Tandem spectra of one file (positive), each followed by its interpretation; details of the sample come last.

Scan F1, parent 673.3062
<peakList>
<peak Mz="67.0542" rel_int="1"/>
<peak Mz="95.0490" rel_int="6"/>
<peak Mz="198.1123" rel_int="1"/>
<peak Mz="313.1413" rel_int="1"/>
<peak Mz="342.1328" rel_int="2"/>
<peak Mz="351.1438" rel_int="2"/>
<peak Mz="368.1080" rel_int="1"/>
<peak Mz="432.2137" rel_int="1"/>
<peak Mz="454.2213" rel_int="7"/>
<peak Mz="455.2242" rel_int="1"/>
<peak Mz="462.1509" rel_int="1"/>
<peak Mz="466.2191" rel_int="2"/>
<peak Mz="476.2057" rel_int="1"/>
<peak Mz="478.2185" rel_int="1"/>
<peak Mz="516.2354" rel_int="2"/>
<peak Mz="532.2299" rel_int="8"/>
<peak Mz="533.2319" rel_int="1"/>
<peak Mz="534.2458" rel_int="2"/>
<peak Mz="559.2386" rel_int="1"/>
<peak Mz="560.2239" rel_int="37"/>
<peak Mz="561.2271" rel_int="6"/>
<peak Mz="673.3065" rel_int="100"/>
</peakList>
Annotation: Unassigned. RT 301 s.

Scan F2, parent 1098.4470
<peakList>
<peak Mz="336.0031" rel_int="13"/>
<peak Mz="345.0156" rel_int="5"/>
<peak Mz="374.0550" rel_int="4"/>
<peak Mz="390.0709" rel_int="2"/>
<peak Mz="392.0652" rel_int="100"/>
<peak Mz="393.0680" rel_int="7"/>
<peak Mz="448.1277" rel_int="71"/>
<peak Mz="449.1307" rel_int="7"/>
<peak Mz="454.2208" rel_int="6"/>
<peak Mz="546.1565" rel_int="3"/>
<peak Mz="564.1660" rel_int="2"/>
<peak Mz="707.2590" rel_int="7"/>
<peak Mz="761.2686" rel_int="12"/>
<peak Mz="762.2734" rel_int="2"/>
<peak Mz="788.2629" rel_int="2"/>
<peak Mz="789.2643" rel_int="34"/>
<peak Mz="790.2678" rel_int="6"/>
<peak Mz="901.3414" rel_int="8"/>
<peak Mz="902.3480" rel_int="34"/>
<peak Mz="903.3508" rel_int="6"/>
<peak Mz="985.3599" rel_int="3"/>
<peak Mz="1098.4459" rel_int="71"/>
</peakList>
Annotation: No confident match or formula. RT 301 s.

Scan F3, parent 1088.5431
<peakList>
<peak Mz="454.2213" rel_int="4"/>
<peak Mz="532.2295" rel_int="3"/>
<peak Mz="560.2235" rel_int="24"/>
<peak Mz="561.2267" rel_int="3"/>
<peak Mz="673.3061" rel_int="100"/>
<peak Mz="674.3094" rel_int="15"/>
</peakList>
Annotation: Unassigned. RT 302 s.

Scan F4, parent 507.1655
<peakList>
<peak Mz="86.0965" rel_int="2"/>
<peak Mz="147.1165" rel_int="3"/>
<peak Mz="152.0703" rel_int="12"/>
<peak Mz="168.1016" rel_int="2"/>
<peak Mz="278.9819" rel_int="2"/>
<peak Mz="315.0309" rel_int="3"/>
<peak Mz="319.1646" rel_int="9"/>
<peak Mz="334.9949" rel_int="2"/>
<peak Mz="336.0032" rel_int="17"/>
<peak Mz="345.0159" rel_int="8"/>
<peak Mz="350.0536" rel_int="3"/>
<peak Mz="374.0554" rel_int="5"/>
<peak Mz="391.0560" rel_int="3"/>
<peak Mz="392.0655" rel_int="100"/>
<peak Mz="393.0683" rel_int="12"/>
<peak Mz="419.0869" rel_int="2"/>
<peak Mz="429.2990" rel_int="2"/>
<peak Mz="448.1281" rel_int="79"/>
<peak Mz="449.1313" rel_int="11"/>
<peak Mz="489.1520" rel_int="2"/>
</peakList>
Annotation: No annotation. RT 303 s.

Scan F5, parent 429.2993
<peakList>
<peak Mz="95.0854" rel_int="11" ann="C7H11+"/>
<peak Mz="107.0854" rel_int="7" ann="C8H11+"/>
<peak Mz="109.1010" rel_int="7" ann="C8H13+"/>
<peak Mz="121.0646" rel_int="17" ann="C8H9O+"/>
<peak Mz="121.1010" rel_int="7" ann="C9H13+"/>
<peak Mz="123.0802" rel_int="9" ann="C8H11O+"/>
<peak Mz="137.0959" rel_int="11" ann="C9H13O+"/>
<peak Mz="161.1321" rel_int="7" ann="C12H17+"/>
<peak Mz="165.0908" rel_int="18" ann="C10H13O2+"/>
<peak Mz="179.1064" rel_int="15" ann="C11H15O2+"/>
<peak Mz="213.1634" rel_int="8" ann="C16H21+"/>
<peak Mz="214.1069" rel_int="12"/>
<peak Mz="231.1740" rel_int="33" ann="C16H23O+ loss of C11H18O3"/>
<peak Mz="269.1895" rel_int="13" ann="C19H25O+ loss of C8H16O3"/>
<peak Mz="287.2000" rel_int="7" ann="C19H27O2+ loss of C8H14O2"/>
<peak Mz="289.1768" rel_int="23"/>
<peak Mz="315.2310" rel_int="23" ann="C21H31O2+ loss of C6H10O2"/>
<peak Mz="393.2776" rel_int="14" ann="C27H37O2+ loss of 2 H2O"/>
<peak Mz="411.1057" rel_int="7"/>
<peak Mz="411.2881" rel_int="100" ann="C27H39O3+ loss of H2O"/>
<peak Mz="412.2899" rel_int="27"/>
<peak Mz="429.2987" rel_int="42" ann="C27H41O4+ (precursor)"/>
</peakList>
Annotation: Ion formula C27H41O4+; adduct and structure open. (p = 1.00). RT 308 s.

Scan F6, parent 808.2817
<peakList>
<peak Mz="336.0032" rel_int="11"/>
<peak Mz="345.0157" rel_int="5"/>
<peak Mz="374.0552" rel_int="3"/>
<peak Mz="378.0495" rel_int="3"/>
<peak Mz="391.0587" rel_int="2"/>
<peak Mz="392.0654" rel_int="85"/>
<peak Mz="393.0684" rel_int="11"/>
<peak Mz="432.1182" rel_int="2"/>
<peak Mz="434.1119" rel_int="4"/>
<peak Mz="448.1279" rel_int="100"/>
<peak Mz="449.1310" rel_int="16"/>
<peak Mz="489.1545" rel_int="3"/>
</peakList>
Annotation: Not annotated. RT 308 s.

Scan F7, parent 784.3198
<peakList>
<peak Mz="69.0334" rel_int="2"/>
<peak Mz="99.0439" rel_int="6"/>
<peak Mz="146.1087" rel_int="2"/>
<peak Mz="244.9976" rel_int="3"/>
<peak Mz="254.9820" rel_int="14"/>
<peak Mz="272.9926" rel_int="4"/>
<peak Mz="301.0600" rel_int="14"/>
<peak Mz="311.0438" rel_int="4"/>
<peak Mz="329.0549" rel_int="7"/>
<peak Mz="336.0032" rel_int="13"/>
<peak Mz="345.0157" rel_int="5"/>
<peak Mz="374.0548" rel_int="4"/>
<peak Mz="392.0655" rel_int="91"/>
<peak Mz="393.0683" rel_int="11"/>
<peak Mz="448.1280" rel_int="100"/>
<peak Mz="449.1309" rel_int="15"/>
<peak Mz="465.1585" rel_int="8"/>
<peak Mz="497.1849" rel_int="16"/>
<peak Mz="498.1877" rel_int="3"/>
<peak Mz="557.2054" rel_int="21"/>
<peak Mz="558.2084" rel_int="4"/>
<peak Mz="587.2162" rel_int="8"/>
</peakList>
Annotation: No annotation. RT 308 s.

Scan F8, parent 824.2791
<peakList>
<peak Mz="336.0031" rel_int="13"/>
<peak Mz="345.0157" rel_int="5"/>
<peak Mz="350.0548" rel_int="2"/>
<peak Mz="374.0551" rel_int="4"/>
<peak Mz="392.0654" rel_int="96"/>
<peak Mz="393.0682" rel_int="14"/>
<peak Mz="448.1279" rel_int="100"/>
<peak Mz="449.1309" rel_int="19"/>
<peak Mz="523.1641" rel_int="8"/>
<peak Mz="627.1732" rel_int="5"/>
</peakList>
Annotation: No annotation. RT 310 s.

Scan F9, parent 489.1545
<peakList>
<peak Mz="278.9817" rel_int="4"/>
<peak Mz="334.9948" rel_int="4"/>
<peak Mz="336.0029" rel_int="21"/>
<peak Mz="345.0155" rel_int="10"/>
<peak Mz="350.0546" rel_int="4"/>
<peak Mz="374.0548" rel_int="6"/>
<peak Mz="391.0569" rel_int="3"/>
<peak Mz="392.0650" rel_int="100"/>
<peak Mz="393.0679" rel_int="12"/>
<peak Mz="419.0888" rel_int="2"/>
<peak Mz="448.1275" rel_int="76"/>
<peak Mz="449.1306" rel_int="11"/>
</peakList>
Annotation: Unassigned. RT 312 s.

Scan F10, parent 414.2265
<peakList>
<peak Mz="105.0697" rel_int="56" ann="C8H9+"/>
<peak Mz="121.0646" rel_int="25" ann="C8H9O+"/>
<peak Mz="136.0755" rel_int="12" ann="C8H10NO+"/>
<peak Mz="147.0800" rel_int="8" ann="C10H11O+"/>
<peak Mz="148.0753" rel_int="16" ann="C9H10NO+"/>
<peak Mz="152.0339" rel_int="8" ann="C7H6NO3+"/>
<peak Mz="161.1321" rel_int="66" ann="C12H17+"/>
<peak Mz="162.0546" rel_int="45" ann="C9H8NO2+"/>
<peak Mz="164.0702" rel_int="64" ann="C9H10NO2+"/>
<peak Mz="188.0551" rel_int="9" ann="C7H10NO5+"/>
<peak Mz="190.0859" rel_int="66" ann="C11H12NO2+"/>
<peak Mz="191.0699" rel_int="6" ann="C11H11O3+"/>
<peak Mz="208.0965" rel_int="59" ann="C11H14NO3+"/>
<peak Mz="282.1846" rel_int="91" ann="C19H24NO+ loss of C5H8O4"/>
<peak Mz="283.1881" rel_int="12"/>
<peak Mz="296.2002" rel_int="30" ann="C20H26NO+ loss of C4H6O4"/>
<peak Mz="324.1949" rel_int="100" ann="C21H26NO2+ loss of C3H6O3"/>
<peak Mz="325.1987" rel_int="15"/>
<peak Mz="352.1897" rel_int="32" ann="C22H26NO3+ loss of C2H6O2"/>
<peak Mz="378.2052" rel_int="9" ann="C24H28NO3+ loss of 2 H2O"/>
<peak Mz="396.2160" rel_int="13" ann="C24H30NO4+ loss of H2O"/>
<peak Mz="414.2269" rel_int="29" ann="C24H32NO5+ (precursor)"/>
</peakList>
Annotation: Ion formula C24H32NO5+; adduct and structure open. (p = 0.99). RT 312 s.

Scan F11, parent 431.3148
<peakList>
<peak Mz="105.0697" rel_int="11" ann="C8H9+"/>
<peak Mz="109.0646" rel_int="7" ann="C7H9O+"/>
<peak Mz="121.0646" rel_int="16" ann="C8H9O+"/>
<peak Mz="137.0959" rel_int="8" ann="C9H13O+"/>
<peak Mz="144.0653" rel_int="7"/>
<peak Mz="161.1321" rel_int="10" ann="C12H17+"/>
<peak Mz="165.0907" rel_int="14" ann="C10H13O2+"/>
<peak Mz="179.1063" rel_int="19" ann="C11H15O2+"/>
<peak Mz="215.1791" rel_int="64" ann="C16H23+"/>
<peak Mz="216.1823" rel_int="7"/>
<peak Mz="253.1946" rel_int="11" ann="C19H25+ loss of C8H18O4"/>
<peak Mz="271.2051" rel_int="7" ann="C19H27O+ loss of C8H16O3"/>
<peak Mz="317.2468" rel_int="17" ann="C21H33O2+ loss of C6H10O2"/>
<peak Mz="324.1950" rel_int="11"/>
<peak Mz="354.1693" rel_int="7"/>
<peak Mz="390.0705" rel_int="7"/>
<peak Mz="395.2932" rel_int="11" ann="C27H39O2+ loss of 2 H2O"/>
<peak Mz="399.1765" rel_int="8"/>
<peak Mz="412.2906" rel_int="18"/>
<peak Mz="413.3038" rel_int="100" ann="C27H41O3+ loss of H2O"/>
<peak Mz="414.3073" rel_int="20"/>
<peak Mz="431.3141" rel_int="59" ann="C27H43O4+ (precursor)"/>
</peakList>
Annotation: Ion formula C27H43O4+; adduct and structure open. (p = 1.00). RT 313 s.

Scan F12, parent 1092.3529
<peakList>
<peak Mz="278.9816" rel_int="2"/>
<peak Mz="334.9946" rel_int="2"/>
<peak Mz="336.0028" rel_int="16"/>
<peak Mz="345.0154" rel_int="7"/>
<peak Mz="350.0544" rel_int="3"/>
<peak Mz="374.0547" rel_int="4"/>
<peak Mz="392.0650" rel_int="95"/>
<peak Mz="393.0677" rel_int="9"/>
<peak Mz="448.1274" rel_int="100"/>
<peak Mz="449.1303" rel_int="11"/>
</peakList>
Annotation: Unknown. RT 314 s.

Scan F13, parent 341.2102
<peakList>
<peak Mz="69.0699" rel_int="17" ann="C5H9+"/>
<peak Mz="81.0698" rel_int="28" ann="C6H9+"/>
<peak Mz="93.0697" rel_int="15" ann="C7H9+"/>
<peak Mz="95.0854" rel_int="24" ann="C7H11+"/>
<peak Mz="97.0647" rel_int="35" ann="C6H9O+"/>
<peak Mz="107.0490" rel_int="31" ann="C7H7O+"/>
<peak Mz="107.0854" rel_int="21" ann="C8H11+"/>
<peak Mz="109.1010" rel_int="43" ann="C8H13+"/>
<peak Mz="121.1010" rel_int="18" ann="C9H13+"/>
<peak Mz="133.0646" rel_int="16" ann="C9H9O+"/>
<peak Mz="135.0439" rel_int="53" ann="C8H7O2+"/>
<peak Mz="135.1166" rel_int="25" ann="C10H15+"/>
<peak Mz="149.0595" rel_int="14" ann="C9H9O2+ loss of C13H20O"/>
<peak Mz="149.1323" rel_int="14" ann="C11H17+ loss of C11H12O3"/>
<peak Mz="151.0387" rel_int="57" ann="C8H7O3+ loss of C14H22"/>
<peak Mz="161.0957" rel_int="14" ann="C11H13O+ loss of C11H16O2"/>
<peak Mz="175.1115" rel_int="15" ann="C12H15O+ loss of C10H14O2"/>
<peak Mz="203.1063" rel_int="28" ann="C13H15O2+ loss of C9H14O"/>
<peak Mz="231.1011" rel_int="15" ann="C14H15O3+ loss of C8H14"/>
<peak Mz="278.0497" rel_int="21"/>
<peak Mz="323.1996" rel_int="16" ann="C22H27O2+ loss of H2O"/>
<peak Mz="341.2104" rel_int="100" ann="C22H29O3+ (precursor)"/>
</peakList>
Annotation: Ion formula C22H29O3+; adduct and structure open. (p = 1.00). RT 314 s.

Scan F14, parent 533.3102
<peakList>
<peak Mz="67.0542" rel_int="30" ann="C5H7+"/>
<peak Mz="85.0646" rel_int="78" ann="C5H9O+"/>
<peak Mz="95.0489" rel_int="36" ann="C6H7O+"/>
<peak Mz="113.0595" rel_int="87" ann="C6H9O2+"/>
<peak Mz="133.1009" rel_int="16" ann="C10H13+"/>
<peak Mz="145.1009" rel_int="21" ann="C11H13+"/>
<peak Mz="157.1009" rel_int="17" ann="C12H13+"/>
<peak Mz="159.1165" rel_int="21" ann="C12H15+"/>
<peak Mz="171.1163" rel_int="21" ann="C13H15+"/>
<peak Mz="211.1476" rel_int="15" ann="C16H19+"/>
<peak Mz="251.1788" rel_int="47" ann="C19H23+"/>
<peak Mz="269.1895" rel_int="56" ann="C19H25O+"/>
<peak Mz="281.2257" rel_int="85" ann="C21H29+"/>
<peak Mz="287.2000" rel_int="16" ann="C19H27O2+"/>
<peak Mz="299.2362" rel_int="31" ann="C21H31O+"/>
<peak Mz="393.2777" rel_int="22" ann="C27H37O2+ loss of C3H8O6"/>
<peak Mz="411.2881" rel_int="57" ann="C27H39O3+ loss of C3H6O5"/>
<peak Mz="429.2993" rel_int="15" ann="C27H41O4+ loss of C3H4O4"/>
<peak Mz="457.2572" rel_int="47" ann="C27H37O6+ loss of C3H8O2"/>
<peak Mz="515.2991" rel_int="100" ann="C30H43O7+ loss of H2O"/>
<peak Mz="516.3027" rel_int="19"/>
<peak Mz="533.3096" rel_int="44" ann="C30H45O8+ (precursor)"/>
</peakList>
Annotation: Ion formula C30H45O8+; adduct and structure open. (p = 0.99). RT 315 s.

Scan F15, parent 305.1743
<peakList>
<peak Mz="81.0697" rel_int="4"/>
<peak Mz="93.0697" rel_int="4"/>
<peak Mz="109.1010" rel_int="2"/>
<peak Mz="113.0594" rel_int="7" ann="C6H9O2+ loss of C12H16O2"/>
<peak Mz="133.1009" rel_int="6" ann="C10H13+ loss of C8H12O4"/>
<peak Mz="135.1165" rel_int="4"/>
<peak Mz="139.0387" rel_int="8" ann="C7H7O3+ loss of C11H18O"/>
<peak Mz="141.0543" rel_int="3"/>
<peak Mz="165.0542" rel_int="55" ann="C9H9O3+ loss of C9H16O"/>
<peak Mz="166.0576" rel_int="3"/>
<peak Mz="179.0698" rel_int="3"/>
<peak Mz="191.0698" rel_int="4"/>
<peak Mz="193.0856" rel_int="3"/>
<peak Mz="205.0855" rel_int="6" ann="C12H13O3+ loss of C6H12O"/>
<peak Mz="209.1319" rel_int="4" ann="C16H17+ loss of C2H8O4"/>
<peak Mz="219.1006" rel_int="3"/>
<peak Mz="231.1010" rel_int="8" ann="C14H15O3+ loss of C4H10O"/>
<peak Mz="232.1086" rel_int="8"/>
<peak Mz="233.1162" rel_int="4"/>
<peak Mz="255.1373" rel_int="4"/>
<peak Mz="287.1634" rel_int="100" ann="C18H23O3+ loss of H2O"/>
<peak Mz="288.1668" rel_int="12"/>
</peakList>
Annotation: Ion formula C18H25O4+; adduct and structure open. (p = 1.00). RT 317 s.

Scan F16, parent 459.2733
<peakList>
<peak Mz="55.0181" rel_int="10" ann="C3H3O+"/>
<peak Mz="67.0542" rel_int="25" ann="C5H7+"/>
<peak Mz="85.0646" rel_int="83" ann="C5H9O+"/>
<peak Mz="95.0490" rel_int="28" ann="C6H7O+"/>
<peak Mz="95.0853" rel_int="10" ann="C7H11+"/>
<peak Mz="113.0594" rel_int="80" ann="C6H9O2+"/>
<peak Mz="123.0801" rel_int="10" ann="C8H11O+"/>
<peak Mz="126.0912" rel_int="12"/>
<peak Mz="147.1166" rel_int="9" ann="C11H15+"/>
<peak Mz="189.0906" rel_int="16" ann="C12H13O2+"/>
<peak Mz="241.1192" rel_int="9"/>
<peak Mz="250.1069" rel_int="12"/>
<peak Mz="281.1529" rel_int="65" ann="C19H21O2+ loss of C8H18O4"/>
<peak Mz="282.1572" rel_int="9"/>
<peak Mz="311.1996" rel_int="34" ann="C21H27O2+ loss of C6H12O4"/>
<peak Mz="365.2101" rel_int="18" ann="C24H29O3+ loss of C3H10O3"/>
<peak Mz="383.2206" rel_int="39" ann="C24H31O4+ loss of C3H8O2"/>
<peak Mz="405.2410" rel_int="25" ann="C27H33O3+ loss of 3 H2O"/>
<peak Mz="423.2505" rel_int="43"/>
<peak Mz="441.2616" rel_int="100" ann="C27H37O5+ loss of H2O"/>
<peak Mz="442.2658" rel_int="18"/>
<peak Mz="459.2701" rel_int="38" ann="C27H39O6+ (precursor)"/>
</peakList>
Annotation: Ion formula C27H39O6+; adduct and structure open. (p = 1.00). RT 317 s.

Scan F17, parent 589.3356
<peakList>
<peak Mz="85.0283" rel_int="5" ann="C4H5O2+"/>
<peak Mz="95.0854" rel_int="7" ann="C7H11+"/>
<peak Mz="107.0853" rel_int="6" ann="C8H11+"/>
<peak Mz="109.0282" rel_int="8" ann="C6H5O2+"/>
<peak Mz="109.1010" rel_int="6" ann="C8H13+"/>
<peak Mz="119.0854" rel_int="5" ann="C9H11+"/>
<peak Mz="121.1009" rel_int="5" ann="C9H13+"/>
<peak Mz="127.0387" rel_int="7" ann="C6H7O3+"/>
<peak Mz="135.1165" rel_int="9" ann="C10H15+"/>
<peak Mz="147.1165" rel_int="7" ann="C11H15+"/>
<peak Mz="149.1322" rel_int="5" ann="C11H17+"/>
<peak Mz="187.0598" rel_int="7" ann="C8H11O5+"/>
<peak Mz="201.1636" rel_int="5" ann="C15H21+"/>
<peak Mz="213.1268" rel_int="4" ann="C15H17O+"/>
<peak Mz="215.1788" rel_int="6" ann="C16H23+"/>
<peak Mz="231.1375" rel_int="7" ann="C15H19O2+"/>
<peak Mz="337.2522" rel_int="5" ann="C24H33O+"/>
<peak Mz="349.2518" rel_int="12" ann="C25H33O+"/>
<peak Mz="367.2621" rel_int="34" ann="C25H35O2+"/>
<peak Mz="368.2650" rel_int="5"/>
<peak Mz="385.2727" rel_int="100" ann="C25H37O3+"/>
<peak Mz="386.2761" rel_int="15"/>
</peakList>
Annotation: C33H49O9+; most likely C33H48O9 as [M+H]+. No structure assigned. (p = 0.91). RT 318 s.

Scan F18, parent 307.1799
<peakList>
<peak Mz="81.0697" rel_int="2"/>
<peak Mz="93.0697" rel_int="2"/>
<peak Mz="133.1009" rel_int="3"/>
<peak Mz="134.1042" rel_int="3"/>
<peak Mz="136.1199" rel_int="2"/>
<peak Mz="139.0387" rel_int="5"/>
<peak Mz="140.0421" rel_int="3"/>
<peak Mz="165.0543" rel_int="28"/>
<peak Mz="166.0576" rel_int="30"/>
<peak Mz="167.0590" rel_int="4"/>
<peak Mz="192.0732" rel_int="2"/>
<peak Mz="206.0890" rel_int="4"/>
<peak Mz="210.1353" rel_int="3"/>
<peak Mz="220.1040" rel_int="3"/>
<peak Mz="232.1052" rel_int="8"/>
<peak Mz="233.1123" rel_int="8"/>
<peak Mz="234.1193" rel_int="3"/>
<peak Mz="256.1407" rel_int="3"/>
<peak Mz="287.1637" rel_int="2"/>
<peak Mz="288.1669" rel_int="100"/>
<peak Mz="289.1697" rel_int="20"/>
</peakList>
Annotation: No confident match or formula. RT 322 s.

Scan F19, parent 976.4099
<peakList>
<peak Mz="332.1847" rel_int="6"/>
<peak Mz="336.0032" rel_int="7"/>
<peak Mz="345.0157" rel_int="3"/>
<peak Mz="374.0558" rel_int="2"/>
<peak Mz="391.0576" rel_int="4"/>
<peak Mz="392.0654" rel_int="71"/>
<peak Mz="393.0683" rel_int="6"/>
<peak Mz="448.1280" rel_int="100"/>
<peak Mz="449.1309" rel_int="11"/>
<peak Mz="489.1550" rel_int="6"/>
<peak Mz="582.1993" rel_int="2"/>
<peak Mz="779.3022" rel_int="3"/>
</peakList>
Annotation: Unknown. RT 326 s.

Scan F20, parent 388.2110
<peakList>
<peak Mz="100.0391" rel_int="15" ann="C4H6NO2+"/>
<peak Mz="126.0547" rel_int="18" ann="C6H8NO2+"/>
<peak Mz="138.0548" rel_int="21" ann="C7H8NO2+"/>
<peak Mz="144.0653" rel_int="30" ann="C6H10NO3+"/>
<peak Mz="145.1011" rel_int="10" ann="C11H13+"/>
<peak Mz="152.0703" rel_int="35" ann="C8H10NO2+"/>
<peak Mz="154.0495" rel_int="13" ann="C7H8NO3+"/>
<peak Mz="159.1166" rel_int="17" ann="C12H15+"/>
<peak Mz="163.1478" rel_int="13" ann="C12H19+"/>
<peak Mz="173.1322" rel_int="54" ann="C13H17+"/>
<peak Mz="180.0652" rel_int="43" ann="C9H10NO3+"/>
<peak Mz="198.0757" rel_int="11" ann="C9H12NO4+ loss of C13H18O"/>
<peak Mz="199.1478" rel_int="66" ann="C15H19+ loss of C7H11NO5"/>
<peak Mz="201.1634" rel_int="12" ann="C15H21+ loss of C7H9NO5"/>
<peak Mz="245.1532" rel_int="10" ann="C16H21O2+ loss of C6H9NO3"/>
<peak Mz="298.1793" rel_int="36" ann="C19H24NO2+ loss of C3H6O3"/>
<peak Mz="324.1951" rel_int="35" ann="C21H26NO2+ loss of CH2O2 + H2O"/>
<peak Mz="342.2056" rel_int="100" ann="C21H28NO3+ loss of CH2O2"/>
<peak Mz="343.2087" rel_int="15"/>
<peak Mz="360.2157" rel_int="10" ann="C21H30NO4+ loss of CO"/>
<peak Mz="370.2003" rel_int="25" ann="C22H28NO4+ loss of H2O"/>
<peak Mz="388.2115" rel_int="62" ann="C22H30NO5+ (precursor)"/>
</peakList>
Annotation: Ion formula C22H30NO5+; adduct and structure open. (p = 1.00). RT 329 s.

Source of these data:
Source: Alternaria
Acquired on: Q Exactive
Time: 3 weeks
Extract: ethyl acetate
Method: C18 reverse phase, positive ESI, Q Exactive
Material: fungal culture extract
Dataset: Chemical and Genetic Fungal Diversity
Keywords: LCMS, ALTERNARIA
